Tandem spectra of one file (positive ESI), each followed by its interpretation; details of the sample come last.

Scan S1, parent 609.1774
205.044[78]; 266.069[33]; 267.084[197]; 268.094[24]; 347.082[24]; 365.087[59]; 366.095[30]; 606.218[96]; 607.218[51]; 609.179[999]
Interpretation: Ion C26H34NaO15+, likely [M+Na]+ of C26H34O15; structure open. Estimated probability 0.94. Retention 206 s.
Peak formulas, by exact mass: 609.179 C26H34NaO15+ (precursor); 347.082 C10H19O13+; 267.084 C11H16NaO6+

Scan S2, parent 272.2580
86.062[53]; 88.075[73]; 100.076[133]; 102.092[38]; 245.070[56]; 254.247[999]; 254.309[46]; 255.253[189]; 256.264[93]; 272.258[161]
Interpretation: Ion C16H34NO2+, likely [M+H]+ of C16H33NO2; structure open. Estimated probability 0.80. Retention 357 s.
Peak formulas, by exact mass: 272.258 C16H34NO2+ (precursor); 254.247 C16H32NO+; 100.076 C5H10NO+; 88.075 C4H10NO+
Ranked candidates for C16H33NO2 [M+H]+: CCCCCCCCCCCCN1CCOC(O)C1 (in silico) 0.11; none of these 0.89

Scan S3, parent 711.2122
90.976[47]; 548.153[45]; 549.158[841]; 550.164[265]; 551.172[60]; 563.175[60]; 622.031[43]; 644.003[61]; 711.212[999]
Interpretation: Ion C30H40NaO18+, likely [M+Na]+ of C30H40O18; structure open. Likely class: Tannins. Estimated probability 0.95. Retention 227 s.
Peak formulas, by exact mass: 711.212 C30H40NaO18+ (precursor); 549.158 C24H30NaO13+
Ranked candidates for C30H40O18 [M+Na]+: COc1cc(OC2OC(COC(=O)c3cc(OC)c(OC4OC(CO)C(O)C(O)C4O)c(OC)c3)C(O)C(O)C2O)cc(OC)c1OC (in silico) 0.13; COc1cc(C(=O)OCC2OC(Oc3c(OC)cc(CO)cc3OC)C(O)C(O)C2O)cc(OC)c1OC1OC(CO)C(O)C(O)C1O (in silico) 0.10; none of these 0.77

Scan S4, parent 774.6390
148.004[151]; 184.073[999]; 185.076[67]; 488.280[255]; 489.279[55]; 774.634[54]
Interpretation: Lipid: PC O-36:1 (C44H88NO7P, [M+H]+). Sum composition; the individual chains are not resolved. Retention 586 s.
Peak formulas, by exact mass: 774.634 C44H89NO7P+ (precursor); 184.073 C5H15NO4P+

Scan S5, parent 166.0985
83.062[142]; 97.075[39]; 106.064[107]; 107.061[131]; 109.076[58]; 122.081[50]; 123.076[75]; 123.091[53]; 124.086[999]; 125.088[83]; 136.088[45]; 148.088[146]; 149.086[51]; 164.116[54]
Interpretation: Ion C8H12N3O+, likely [M+H]+ of C8H11N3O; structure open. Estimated probability 0.96. Retention 789 s.
Peak formulas, by exact mass: 148.088 C8H10N3+; 136.088 C7H10N3+; 124.086 C6H10N3+; 123.091 C7H11N2+; 109.076 C6H9N2+; 107.061 C6H7N2+; 106.064 C7H8N+; 83.062 C4H7N2+

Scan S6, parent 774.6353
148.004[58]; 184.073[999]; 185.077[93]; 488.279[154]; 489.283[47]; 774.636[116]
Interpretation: [M+H]+ of PC O-36:1, C44H88NO7P (rule-based lipid annotation). Retention 555 s.
Peak formulas, by exact mass: 774.636 C44H89NO7P+ (precursor); 184.073 C5H15NO4P+

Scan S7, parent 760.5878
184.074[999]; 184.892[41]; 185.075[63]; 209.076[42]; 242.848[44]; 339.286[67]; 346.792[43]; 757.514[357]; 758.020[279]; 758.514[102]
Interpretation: PC 34:1, C42H82NO8P, [M+H]+; phosphatidylcholine by its class-specific fragments. Retention 594 s.
Peak formulas, by exact mass: 184.074 C5H15NO4P+

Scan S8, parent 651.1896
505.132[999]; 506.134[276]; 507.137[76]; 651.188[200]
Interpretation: Ion C28H36NaO16+, likely [M+Na]+ of C28H36O16; structure open. Likely class: Tannins. Estimated probability 0.99. Retention 226 s.
Peak formulas, by exact mass: 651.188 C28H36NaO16+ (precursor); 505.132 C22H26NaO12+
Ranked candidates for C28H36O16 [M+Na]+: COc1cc(OC2OC(COC(=O)c3cc(OC)c(OC4OC(C)C(O)C(O)C4O)c(OC)c3)C(O)C(O)C2O)ccc1O 0.08; COc1cc(OC2OC(COC(=O)c3cc(OC)c(O)c(OC)c3)C(O)C(O)C2O)ccc1OC1OC(C)C(O)C(O)C1O (in silico) 0.05; COc1cc(O)ccc1OC1OC(COC(=O)c2cc(OC)c(OC3OC(C)C(O)C(O)C3O)c(OC)c2)C(O)C(O)C1O (in silico) 0.04; none of these 0.83

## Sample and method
Organism: Homo sapiens
MS platform: maXis
Preparation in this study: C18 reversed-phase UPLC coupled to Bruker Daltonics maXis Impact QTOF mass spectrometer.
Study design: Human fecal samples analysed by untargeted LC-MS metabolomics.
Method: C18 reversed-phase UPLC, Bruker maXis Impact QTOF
Material: feces
Data set: ONR - Human- QTOF
Tags: human, fecal
Accession: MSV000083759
